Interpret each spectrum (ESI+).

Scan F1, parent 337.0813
107.0489:24 132.0441:771[C8H6NO+] 133.0471:36 150.0546:244[C8H8NO2+] 160.0389:298[C9H6NO2+] 178.0495:999[C9H8NO3+] 179.0529:60 263.0809:50[C16H11N2O2+ (loss of C2H2O3)] 291.0757:109[C17H11N2O3+ (loss of CH2O2)] 293.0913:114[C17H13N2O3+ (loss of CO2)] 309.0861:132[C17H13N2O4+ (loss of CO)] 319.0704:499[C18H11N2O4+ (loss of H2O)] 320.0738:65 337.0810:270[precursor]
Annotation: Ion formula C18H13N2O5+; adduct and structure open. Observed at 296 s.

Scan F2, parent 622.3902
72.0807:67[C4H10N+] 110.0711:999[C5H8N3+] 164.1179:150[C9H14N3+] 170.1899:133[C11H24N+] 179.0923:88[C8H11N4O+] 197.1030:164[C8H13N4O2+] 207.0872:79[C9H11N4O2+] 208.0714:69[C9H10N3O3+] 209.1393:170[C10H17N4O+] 225.0977:503[C9H13N4O3+] 237.1341:153[C11H17N4O2+] 271.2374:76[C15H31N2O2+] 302.1602:85 324.1657:136[C14H22N5O4+] 407.2026:109[C18H27N6O5+] 425.2134:56[C18H29N6O6+] 604.3809:84[C30H50N7O6+ (loss of H2O)] 622.3902:683[precursor]
Annotation: Ion formula C30H52N7O7+; adduct and structure open. Class: Carboxylic acids and derivatives. Observed at 296 s.

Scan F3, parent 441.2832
67.0542:505[C5H7+] 79.0541:357[C6H7+] 81.0698:847[C6H9+] 91.0540:227[C7H7+] 93.0697:428[C7H9+] 95.0490:243[C6H7O+] 95.0854:999[C7H11+] 105.0697:203[C8H9+] 107.0489:234[C7H7O+] 107.0854:370[C8H11+] 109.1010:486[C8H13+] 119.0854:200[C9H11+] 121.1010:646[C9H13+] 133.1010:252[C10H13+] 135.0438:211[C8H7O2+] 135.1166:632[C10H15+] 147.1165:218[C11H15+] 149.1322:297[C11H17+]
Annotation: Ion formula C24H41O7+; adduct and structure open. This ion alone may not settle the call. Observed at 299 s.

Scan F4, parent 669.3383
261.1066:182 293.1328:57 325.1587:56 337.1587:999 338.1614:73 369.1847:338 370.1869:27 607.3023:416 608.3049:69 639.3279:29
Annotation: Unassigned. Observed at 300 s.

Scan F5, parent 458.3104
67.0542:538[C5H7+] 81.0697:623[C6H9+] 93.0697:271[C7H9+] 95.0853:657[C7H11+] 97.1010:276[C7H13+] 107.0853:282[C8H11+] 109.1010:999[C8H13+] 119.0853:245[C9H11+] 121.1009:322[C9H13+] 123.0438:256[C7H7O2+] 133.1009:247[C10H13+] 135.1165:246[C10H15+] 173.1169:246[C9H17O3+] 253.2156:925[C16H29O2+] 369.2414:638[C24H33O3+ (loss of H11NO4)] 387.2520:553[C24H35O4+ (loss of H9NO3)] 405.2625:620[C24H37O5+ (loss of 2 H2O + NH3)] 423.2733:317[C24H39O6+ (loss of H2O + NH3)]
Annotation: Likely formula C24H40O7 ([M+NH4]+, ion C24H44NO7+). Observed at 300 s.

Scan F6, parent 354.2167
69.0698:100[C5H9+] 74.0235:106 130.0648:923[C9H8N+] 131.0682:57 132.0804:45[C9H10N+] 143.0725:31 144.0804:235 171.0913:21[C11H11N2+] 198.1272:999[C14H16N+] 199.1306:94 286.1542:250[C16H20N3O2+ (loss of C5H8)] 287.1575:28 298.1540:251[C17H20N3O2+ (loss of C4H8)] 299.1572:31 354.2172:29[precursor]
Annotation: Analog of Tryprostatin B (CC(C)=CCc1[nH]c2ccccc2c1CC1NC(=O)C2CCCN2C1=O); mass difference +2.0157, +H2. So [M+H]+ of C21H27N3O2. Likely change: two more hydrogens (a reduced form). Treat the relationship as a lead only. Observed at 301 s.

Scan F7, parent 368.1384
91.0540:32[C7H7+] 105.0333:74[C7H5O+] 120.0805:253[C8H10N+] 130.0649:39[C9H8N+] 132.0442:39[C8H6NO+] 160.0389:20 178.0496:36 234.0783:31 249.0654:500[C15H9N2O2+] 250.0692:64 277.0839:51[C16H11N3O2+•] 303.0757:27 304.0836:19 320.0759:20 321.0846:19 323.1172:38[C22H15N2O+ (loss of CH3NO)] 351.1116:32[C23H15N2O2+ (loss of NH3)] 368.1384:999[precursor]
Annotation: Likely formula C23H17N3O2 ([M+H]+, ion C23H18N3O2+). Observed at 302 s.
Possible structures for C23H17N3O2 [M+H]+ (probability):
- O=C1NC(Cc2ccccc2)c2nc3ccccc3c(=O)n2-c2ccccc21 (0.33)
- something else (0.67)

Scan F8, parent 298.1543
70.0651:21 127.0863:55[C6H11N2O+] 130.0649:74[C9H8N+] 143.0727:598[C10H9N+•] 144.0805:999[C10H10N+] 145.0838:56 146.0959:24 155.0812:39 170.0835:34 171.0913:256[C11H11N2+] 184.0754:28 199.0862:67[C12H11N2O+ (loss of C5H9NO)] 225.1384:28 255.0997:24 256.1902:36 270.1597:25 298.1542:933[precursor]
Annotation: Ion formula C17H20N3O2+; adduct and structure open. Class: Indoles and derivatives. May be an in-source fragment of F6. Observed at 303 s.

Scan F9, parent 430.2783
60.0445:160[C2H6NO+] 74.0235:314[C2H4NO2+] 80.0493:149[C5H6N+] 81.0697:145[C6H9+] 85.1010:390[C6H13+] 93.0698:129[C7H9+] 95.0854:144[C7H11+] 104.0340:508[C3H6NO3+] 113.0958:572[C7H13O+] 121.1009:139[C9H13+] 132.0442:113[C8H6NO+] 133.1009:297[C10H13+] 214.1068:104[C10H16NO4+] 279.2314:198[C18H31O2+] 324.2524:160[C19H34NO3+] 370.2578:999[C20H36NO5+ (loss of C2H4O2)] 371.2609:127 412.2769:111
Annotation: Likely formula C22H39NO7 ([M+H]+, ion C22H40NO7+). Observed at 305 s.
Possible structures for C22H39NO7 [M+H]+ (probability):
- CCCCCCC(=O)CCCCCCC=CC(OC(C)=O)C(O)C(O)C(N)C(=O)O (in silico) (0.11)
- CCCCCCC(=O)CCCCCCC=CC(O)C(OC(C)=O)C(O)C(N)C(=O)O (in silico) (0.04)
- something else (0.85)

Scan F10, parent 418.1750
120.0442:999[C7H6NO+] 121.0476:39 253.1326:48[C16H17N2O+] 253.1526:31 281.1279:180[C17H17N2O2+]
Annotation: Likely formula C24H23N3O4 ([M+H]+, ion C24H24N3O4+). Observed at 306 s.

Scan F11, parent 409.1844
99.0439:397[C5H7O2+] 111.0802:782[C7H11O+] 123.0801:228[C8H11O+] 125.0595:285[C7H9O2+] 137.0959:672[C9H13O+] 157.0493:272[C7H9O4+] 163.0749:224[C10H11O2+] 206.0934:349[C12H14O3+•] 217.1218:235[C14H17O2+] 221.1167:226[C13H17O3+] 243.1010:202[C15H15O3+] 249.1116:999[C14H17O4+] 263.1273:595[C15H19O4+] 267.1224:289[C14H19O5+] 331.1530:277[C19H23O5+ (loss of C2H6O3)] 355.1529:367[C21H23O5+ (loss of 3 H2O)] 373.1634:868[C21H25O6+ (loss of 2 H2O)] 391.1742:325[C21H27O7+ (loss of H2O)]
Annotation: Likely formula C21H28O8 ([M+H]+, ion C21H29O8+). Observed at 306 s.

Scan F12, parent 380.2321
69.0699:109[C5H9+] 86.0962:34[C5H12N+] 130.0649:88[C9H8N+] 141.1019:27 143.0726:29 144.0805:147[C10H10N+] 145.0755:84[C9H9N2+] 171.0912:139[C11H11N2+] 199.0862:212[C12H11N2O+] 210.1273:25 239.1538:23 267.1486:23 284.1751:99[C17H22N3O+ (loss of C6H8O)] 310.1545:62[C18H20N3O2+ (loss of C5H10)] 311.1606:22 312.1699:712[C18H22N3O2+ (loss of C5H8)] 313.1730:81 380.2321:999[precursor]
Annotation: Likely formula C23H29N3O2 ([M+H]+, ion C23H30N3O2+). Observed at 306 s.

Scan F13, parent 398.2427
69.0699:144[C5H9+] 130.0649:798[C9H8N+] 132.0806:112[C9H10N+] 144.0805:181[C10H10N+] 146.0597:110[C9H8NO+] 198.1274:517[C14H16N+] 199.0863:127[C12H11N2O+] 254.0918:162[C14H12N3O2+] 292.1077:104 298.1544:270[C17H20N3O2+] 300.1700:172[C17H22N3O2+ (loss of C6H10O)] 310.1543:252[C18H20N3O2+ (loss of C5H12O)] 311.1618:250[C18H21N3O2+•] 312.1697:532[C18H22N3O2+ (loss of C5H10O)] 368.2322:118[C22H30N3O2+ (loss of CH2O)] 380.2322:999[C23H30N3O2+ (loss of H2O)] 381.2355:153 398.2422:104[precursor]
Annotation: Likely formula C23H31N3O3 ([M+H]+, ion C23H32N3O3+). Observed at 307 s.

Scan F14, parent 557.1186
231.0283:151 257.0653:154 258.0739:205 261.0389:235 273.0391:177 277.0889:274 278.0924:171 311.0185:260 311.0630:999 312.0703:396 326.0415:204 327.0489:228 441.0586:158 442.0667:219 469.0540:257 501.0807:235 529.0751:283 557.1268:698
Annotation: No confident match or formula. Observed at 308 s.

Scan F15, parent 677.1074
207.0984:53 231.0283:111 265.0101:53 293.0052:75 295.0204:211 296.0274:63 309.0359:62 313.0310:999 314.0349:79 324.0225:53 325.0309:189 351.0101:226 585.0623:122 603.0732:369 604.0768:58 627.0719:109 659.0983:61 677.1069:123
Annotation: Unknown. Observed at 310 s.

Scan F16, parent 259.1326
71.0854:113[C5H11+] 83.0490:329[C5H7O+] 85.1010:128[C6H13+] 90.0548:201 91.0539:95[C7H7+] 93.0697:264[C7H9+] 105.0697:441[C8H9+] 119.0853:109[C9H11+] 125.0595:104[C7H9O2+] 139.0387:776[C7H7O3+] 147.0801:165[C10H11O+] 151.1478:109 167.0699:544[C9H11O3+ (loss of C7H8)] 199.1113:109[C14H15O+ (loss of C2H4O2)] 217.0856:174[C13H13O3+ (loss of C3H6)] 227.1060:99[C15H15O2+ (loss of CH4O)] 231.1375:211[C15H19O2+ (loss of CO)] 259.1323:999[precursor]
Annotation: Ion formula C16H19O3+; adduct and structure open. Observed at 312 s.

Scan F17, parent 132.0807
86.0964:117 91.0540:999[C7H7+ (loss of C2H3N)] 92.0574:34 93.8795:25 93.9669:30 97.0779:26 105.0696:149[C8H9+ (loss of HCN)] 108.9886:25 132.0807:43[precursor]
Annotation: Ion formula C9H10N+; adduct and structure open. Observed at 313 s.

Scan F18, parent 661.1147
163.0723:90[C8H12NaO2+] 177.0879:110[C9H14NaO2+] 207.0986:97 265.0101:146 280.0336:115[C14H9NaO5+•] 280.1878:106 281.0414:702[C14H10NaO5+] 297.0361:145[C14H10NaO6+] 309.0363:86[C15H10NaO6+] 325.0310:630[C15H10NaO7+] 353.0257:315[C16H10NaO8+] 365.0256:160[C17H10NaO8+] 583.0834:204[C29H20NaO12+ (loss of C2H6O3)] 611.0773:999 612.0811:181 629.0880:184[C30H22NaO14+ (loss of CH4O)] 643.1034:210[C31H24NaO14+ (loss of H2O)] 661.1151:144[precursor]
Annotation: Likely formula C31H26O15 ([M+Na]+, ion C31H26NaO15+). Observed at 314 s.

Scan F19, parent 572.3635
72.0807:883[C4H10N+] 74.0599:171[C3H8NO+] 101.0708:130[C4H9N2O+] 159.1124:261[C7H15N2O2+] 170.1899:999[C11H24N+] 175.0709:219[C6H11N2O4+] 183.1125:177[C9H15N2O2+] 201.1230:178[C9H17N2O3+] 226.2159:126[C14H28NO+] 253.2268:143[C15H29N2O+] 256.1286:225[C11H18N3O4+] 270.1442:216[C12H20N3O4+] 271.2374:877[C15H31N2O2+] 299.2320:278[C16H31N2O3+] 339.1652:138[C15H23N4O5+] 357.1758:351[C15H25N4O6+] 536.3427:128[C27H46N5O6+ (loss of 2 H2O)] 554.3532:155[C27H48N5O7+ (loss of H2O)]
Annotation: Likely formula C27H49N5O8 ([M+H]+, ion C27H50N5O8+). Observed at 315 s.

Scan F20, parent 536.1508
132.0442:976[C8H6NO+] 150.0548:163[C8H8NO2+] 160.0390:999[C9H6NO2+] 178.0495:895[C9H8NO3+] 276.0886:78 277.0961:113[C17H13N2O2+] 303.0757:573[C12H17NO6S+•] 304.0826:118[C16H18NOS2+] 321.0862:600[C18H13N2O4+] 322.0903:76 323.0838:199[C18H15N2O2S+] 336.1096:128 337.1173:339[C19H17N2O4+] 363.0966:491[C21H19N2S2+] 364.1025:114 381.1072:428 383.1050:419[C20H19N2O4S+] 411.0999:507[C21H19N2O5S+]
Annotation: Likely formula C24H26N2O7S2 ([M+NH4]+, ion C24H30N3O7S2+). Class: Carboxylic acids and derivatives. Observed at 320 s.
Possible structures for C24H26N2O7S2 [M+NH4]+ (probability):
- CSC12CC3=CC=CC(OC(C)=O)C3N1C(=O)C1(SC)CC3=COC=CC(OC(C)=O)C3N1C2=O (0.48)
- something else (0.52)

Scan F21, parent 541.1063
132.0442:584[C8H6NO+] 150.0547:134[C8H8NO2+] 160.0390:678 178.0495:581[C9H8NO3+] 275.0810:98 276.0885:90 303.0757:999 304.0825:327 323.0839:173 325.0577:175 326.0641:78 327.0735:138[C18H12N2NaO3+] 351.0793:130 373.0608:322[C19H14N2NaO3S+] 383.1051:71 421.0642:277[C20H18N2NaO3S2+] 481.0857:157[C22H22N2NaO5S2+ (loss of C2H4O2)] 541.1063:831[precursor]
Annotation: Likely formula C24H26N2O7S2 ([M+Na]+, ion C24H26N2NaO7S2+). Class: Carboxylic acids and derivatives. This ion alone may not settle the call. Observed at 320 s.

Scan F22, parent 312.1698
130.0649:60[C9H8N+] 141.1020:62[C7H13N2O+] 143.0727:543[C10H9N+•] 144.0804:999[C10H10N+] 145.0837:55 146.0959:23 169.0968:52[C8H13N2O2+] 170.0836:25 171.0912:264[C11H11N2+] 184.0753:22 199.0862:62[C12H11N2O+] 255.0997:25 284.1751:21 312.1698:773[precursor]
Annotation: Ion formula C18H22N3O2+; adduct and structure open. Class: Indoles and derivatives. Observed at 321 s.

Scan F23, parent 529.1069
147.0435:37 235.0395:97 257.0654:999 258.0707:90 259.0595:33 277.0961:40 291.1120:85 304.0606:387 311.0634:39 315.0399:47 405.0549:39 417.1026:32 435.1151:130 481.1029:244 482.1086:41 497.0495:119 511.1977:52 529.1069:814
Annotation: No confident match or formula. Observed at 322 s.

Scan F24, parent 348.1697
100.1119:64[C6H14N+] 146.0233:11 221.0705:10 233.0709:7 234.0776:7 249.0654:276[C15H9N2O2+ (loss of C6H13N)] 250.0686:20 262.0731:64[C16H10N2O2+•] 263.0807:81[C16H11N2O2+ (loss of C5H11N)] 264.0841:7 275.0805:18[C17H11N2O2+ (loss of C4H11N)] 284.0933:8 289.1325:9 291.1482:20[C19H19N2O+ (loss of C2H3NO)] 299.1173:37[C20H15N2O+ (loss of CH7NO)] 317.1277:295[C20H17N2O2+ (loss of CH5N)] 318.1310:29 348.1696:999[precursor]
Annotation: Ion formula C21H22N3O2+; adduct and structure open. Class: Pyrimidodiazepines. Observed at 323 s.

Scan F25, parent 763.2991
134.0961:148[C9H12N+] 234.0781:32 249.0652:397[C15H9N2O2+] 250.0695:26 291.0994:22 351.1117:25 382.1537:999[C24H20N3O2+] 383.1567:70
Annotation: Ion formula C48H39N6O4+; adduct and structure open. Class: Pyrimidodiazepines. Observed at 324 s.

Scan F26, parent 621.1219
231.0283:389[C12H7O5+] 243.0282:228[C13H7O5+] 247.0596:582[C13H11O5+] 259.0595:613[C14H11O5+] 275.0545:282[C14H11O6+] 287.0545:497[C15H11O6+] 288.0613:224[C15H12O6+•] 303.0490:178[C15H11O7+] 313.0334:404[C16H9O7+] 413.0644:220[C24H13O7+] 441.0592:448[C25H13O8+] 469.0544:237 470.0613:213[C26H14O9+•] 483.0706:308[C27H15O9+] 529.0755:306[C28H17O11+ (loss of C3H8O3)] 571.0855:338[C30H19O12+ (loss of CH6O2)] 589.0963:999[C30H21O13+ (loss of CH4O)] 621.1215:317[precursor]
Annotation: Likely formula C31H24O14 ([M+H]+, ion C31H25O14+). Class: Naphthopyrans. Observed at 333 s.

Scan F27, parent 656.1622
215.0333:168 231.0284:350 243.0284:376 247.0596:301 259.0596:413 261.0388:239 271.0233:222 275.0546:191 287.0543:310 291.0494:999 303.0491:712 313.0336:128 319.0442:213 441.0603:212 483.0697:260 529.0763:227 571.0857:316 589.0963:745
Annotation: No confident match or formula. Observed at 333 s.

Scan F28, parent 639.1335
95.0491:216[C6H7O+] 215.0335:331[C12H7O4+] 231.0284:814[C12H7O5+] 243.0282:592[C13H7O5+] 245.0440:262[C13H9O5+] 247.0596:542[C13H11O5+] 259.0597:818[C14H11O5+] 261.0388:373[C13H9O6+] 273.0388:256[C14H9O6+] 275.0546:999[C14H11O6+] 287.0543:869[C15H11O6+] 288.0608:211 291.0494:204[C14H11O7+] 303.0490:644[C15H11O7+] 342.0961:550 529.0759:205[C28H17O11+] 589.0961:259[C30H21O13+ (loss of CH6O2)] 621.1208:332[C31H25O14+ (loss of H2O)]
Annotation: Tentative composition C31H27O15+. Observed at 334 s.

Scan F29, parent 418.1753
120.0442:999[C7H6NO+] 121.0476:41 134.0962:85[C9H12N+] 253.1332:245[C16H17N2O+] 254.1364:28 281.1280:118[C17H17N2O2+]
Annotation: Likely formula C24H23N3O4 ([M+H]+, ion C24H24N3O4+). Observed at 337 s.

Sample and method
Study organism: Alternaria
Instrument: Q Exactive
Study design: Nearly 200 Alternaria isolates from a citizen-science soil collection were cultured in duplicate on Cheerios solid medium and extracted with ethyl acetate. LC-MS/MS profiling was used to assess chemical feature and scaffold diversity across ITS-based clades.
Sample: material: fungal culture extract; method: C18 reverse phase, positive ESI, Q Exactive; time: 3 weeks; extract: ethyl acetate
Dataset: Chemical and Genetic Fungal Diversity
Tags: LCMS, ALTERNARIA
